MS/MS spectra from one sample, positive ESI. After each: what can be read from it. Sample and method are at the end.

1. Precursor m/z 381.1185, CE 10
205.0861   1.00 C12H13O3+, 358.0265   0.05, 363.1066   0.03, 381.1173   0.86 C18H21O9+ (precursor)
What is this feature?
The ion is C18H21O9+. Class: Organooxygen compounds.

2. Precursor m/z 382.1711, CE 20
121.0650   0.09 C8H9O+, 125.0962   0.04, 138.0916   0.10, 143.1069   0.30 C8H15O2+, 171.1018   1.00 C9H15O3+, 184.0970   0.03, 189.1124   0.66 C9H17O4+, 206.0811   0.10 C11H12NO3+, 302.1391   0.07
What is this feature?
Likely formula C15H24O10 ([M+NH4]+, ion C15H28NO10+).

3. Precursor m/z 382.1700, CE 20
100.1121   0.06, 121.0649   0.06 C8H9O+, 138.0913   0.07, 143.1068   0.26 C8H15O2+, 171.1017   1.00 C9H15O3+, 184.0972   0.09 C9H14NO3+, 185.1003   0.12, 189.1123   0.57 C9H17O4+, 206.0820   0.05 C11H12NO3+, 302.1395   0.08
What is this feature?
Likely formula C15H24O10 ([M+NH4]+, ion C15H28NO10+).

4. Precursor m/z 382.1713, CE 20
100.1123   0.14, 125.0964   0.05 C8H13O+, 138.0918   0.07, 143.1071   0.35 C8H15O2+, 171.1020   1.00 C9H15O3+, 184.0972   0.10 C9H14NO3+, 185.1008   0.06, 189.1126   0.72 C9H17O4+, 315.0137   0.05, 358.9521   0.06
What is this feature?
Likely formula C15H24O10 ([M+NH4]+, ion C15H28NO10+).

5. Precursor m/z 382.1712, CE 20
100.1122   0.07, 121.0650   0.06 C8H9O+, 138.0915   0.07, 143.1071   0.29 C8H15O2+, 171.1019   1.00 C9H15O3+, 189.1125   0.70 C9H17O4+, 206.0818   0.09 C11H12NO3+, 251.9001   0.05, 302.1406   0.04, 359.8275   0.04
Annotation?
Likely formula C15H24O10 ([M+NH4]+, ion C15H28NO10+).

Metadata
Species named by the depositors: Homo sapiens
Project: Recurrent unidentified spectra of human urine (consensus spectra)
